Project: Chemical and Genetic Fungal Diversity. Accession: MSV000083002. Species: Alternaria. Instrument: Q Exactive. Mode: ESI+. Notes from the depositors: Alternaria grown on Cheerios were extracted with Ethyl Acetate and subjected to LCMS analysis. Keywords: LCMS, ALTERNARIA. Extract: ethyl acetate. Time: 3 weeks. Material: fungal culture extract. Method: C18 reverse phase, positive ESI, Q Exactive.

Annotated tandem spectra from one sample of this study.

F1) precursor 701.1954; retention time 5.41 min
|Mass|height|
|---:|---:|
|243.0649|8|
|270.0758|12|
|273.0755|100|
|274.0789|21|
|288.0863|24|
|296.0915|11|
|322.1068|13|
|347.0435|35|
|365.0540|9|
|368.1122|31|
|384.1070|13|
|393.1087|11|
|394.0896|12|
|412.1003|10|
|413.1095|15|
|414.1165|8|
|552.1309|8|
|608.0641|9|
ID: No annotation.

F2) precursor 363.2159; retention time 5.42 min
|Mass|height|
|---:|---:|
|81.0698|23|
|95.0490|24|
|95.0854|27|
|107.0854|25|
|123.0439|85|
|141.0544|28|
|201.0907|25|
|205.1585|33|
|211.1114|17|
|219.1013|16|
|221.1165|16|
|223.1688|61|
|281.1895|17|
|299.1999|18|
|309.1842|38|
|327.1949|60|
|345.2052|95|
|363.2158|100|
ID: C21H31O5+; most likely C21H30O5 as [M+H]+. No structure assigned.
Structure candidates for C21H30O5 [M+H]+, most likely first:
Tricycloalternarene K, CC(CCCC(C)C1=CCC2(C)OC3=C(CC12)C(=O)CCC3O)C(=O)O: 0.08
CC(CCCC(C)C1=CCC2(C)OC3=C(CC12)C(=O)C(O)CC3)C(=O)O: 0.04
CC(C=O)=CCCC(C)C1=CCC(C)(O)C1CC1=C(O)CCC(O)C1=O: 0.03
not listed: 0.85
Peaks:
81.0698 = C6H9+
95.0490 = C6H7O+
95.0854 = C7H11+
107.0854 = C8H11+
123.0439 = C7H7O2+
141.0544 = C7H9O3+
201.0907 = C13H13O2+
205.1585 = C14H21O+
219.1013 = C13H15O3+
221.1165 = C13H17O3+
223.1688 = C14H23O2+
281.1895 = C20H25O+
299.1999 = C20H27O2+
309.1842 = C21H25O2+
327.1949 = C21H27O3+
345.2052 = C21H29O4+
363.2158 = C21H31O5+ (precursor)

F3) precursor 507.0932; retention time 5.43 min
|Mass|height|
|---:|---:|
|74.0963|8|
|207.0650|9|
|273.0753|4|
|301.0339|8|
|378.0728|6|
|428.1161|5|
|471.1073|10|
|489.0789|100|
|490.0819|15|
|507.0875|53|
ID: No annotation.

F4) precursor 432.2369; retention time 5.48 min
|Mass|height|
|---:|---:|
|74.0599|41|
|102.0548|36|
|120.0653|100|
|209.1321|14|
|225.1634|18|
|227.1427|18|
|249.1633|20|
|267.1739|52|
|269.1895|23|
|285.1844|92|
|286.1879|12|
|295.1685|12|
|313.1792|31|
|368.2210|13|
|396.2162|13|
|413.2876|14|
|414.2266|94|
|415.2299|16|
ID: C24H34NO6+; most likely C24H33NO6 as [M+H]+. No structure assigned.
Peaks:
74.0599 = C3H8NO+
102.0548 = C4H8NO2+
120.0653 = C4H10NO3+
209.1321 = C16H17+
225.1634 = C17H21+
227.1427 = C16H19O+
249.1633 = C19H21+
267.1739 = C19H23O+
269.1895 = C19H25O+
285.1844 = C19H25O2+
295.1685 = C20H23O2+
313.1792 = C20H25O3+
368.2210 = C23H30NO3+
396.2162 = C24H30NO4+
414.2266 = C24H32NO5+

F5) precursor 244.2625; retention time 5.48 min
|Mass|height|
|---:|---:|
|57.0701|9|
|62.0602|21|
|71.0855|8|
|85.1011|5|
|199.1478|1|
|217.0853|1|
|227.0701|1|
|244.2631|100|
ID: C15H34NO+; most likely C15H33NO as [M+H]+. No structure assigned.
Structure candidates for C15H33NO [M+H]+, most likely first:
2-(tridecan-2-ylamino)ethanol, CCCCCCCCCCCC(C)NCCO: 0.16
not listed: 0.84
Peaks:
57.0701 = C4H9+
62.0602 = C2H8NO+
71.0855 = C5H11+
85.1011 = C6H13+
244.2631 = C15H34NO+ (precursor)

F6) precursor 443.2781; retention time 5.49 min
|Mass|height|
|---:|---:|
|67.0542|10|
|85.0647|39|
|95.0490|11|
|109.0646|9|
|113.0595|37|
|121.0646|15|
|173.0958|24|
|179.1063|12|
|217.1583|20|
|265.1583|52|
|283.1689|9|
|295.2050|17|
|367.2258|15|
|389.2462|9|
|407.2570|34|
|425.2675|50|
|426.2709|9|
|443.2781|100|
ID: Ion formula C27H39O5+; adduct and structure open.
Peaks:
67.0542 = C5H7+
85.0647 = C5H9O+
95.0490 = C6H7O+
109.0646 = C7H9O+
113.0595 = C6H9O2+
121.0646 = C8H9O+
173.0958 = C12H13O+
179.1063 = C11H15O2+
217.1583 = C15H21O+
265.1583 = C19H21O+
283.1689 = C19H23O2+
295.2050 = C21H27O+
367.2258 = C24H31O3+
389.2462 = C27H33O2+
407.2570 = C27H35O3+
425.2675 = C27H37O4+
443.2781 = C27H39O5+ (precursor)

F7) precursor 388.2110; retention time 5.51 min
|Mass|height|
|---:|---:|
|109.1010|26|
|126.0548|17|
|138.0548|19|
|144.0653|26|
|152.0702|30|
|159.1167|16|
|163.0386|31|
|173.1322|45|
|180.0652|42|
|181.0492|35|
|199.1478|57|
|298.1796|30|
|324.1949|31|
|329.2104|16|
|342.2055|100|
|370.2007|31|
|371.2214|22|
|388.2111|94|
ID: Ion formula C22H30NO5+; adduct and structure open.
Peaks:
109.1010 = C8H13+
126.0548 = C6H8NO2+
138.0548 = C7H8NO2+
144.0653 = C6H10NO3+
152.0702 = C8H10NO2+
159.1167 = C12H15+
163.0386 = C9H7O3+
173.1322 = C13H17+
180.0652 = C9H10NO3+
181.0492 = C9H9O4+
199.1478 = C15H19+
298.1796 = C19H24NO2+
324.1949 = C21H26NO2+
329.2104 = C21H29O3+
342.2055 = C21H28NO3+
370.2007 = C22H28NO4+
388.2111 = C22H30NO5+ (precursor)

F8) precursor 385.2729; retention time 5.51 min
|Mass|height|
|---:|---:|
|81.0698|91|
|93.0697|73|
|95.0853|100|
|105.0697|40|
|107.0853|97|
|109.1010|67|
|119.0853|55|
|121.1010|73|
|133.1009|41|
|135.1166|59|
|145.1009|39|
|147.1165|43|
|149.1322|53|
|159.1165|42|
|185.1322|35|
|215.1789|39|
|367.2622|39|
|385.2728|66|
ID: Ion formula C25H37O3+; adduct and structure open. Class: Prenol lipids.
Peaks:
81.0698 = C6H9+
93.0697 = C7H9+
95.0853 = C7H11+
105.0697 = C8H9+
107.0853 = C8H11+
109.1010 = C8H13+
119.0853 = C9H11+
121.1010 = C9H13+
133.1009 = C10H13+
135.1166 = C10H15+
145.1009 = C11H13+
147.1165 = C11H15+
149.1322 = C11H17+
159.1165 = C12H15+
185.1322 = C14H17+
215.1789 = C16H23+
367.2622 = C25H35O2+
385.2728 = C25H37O3+ (precursor)
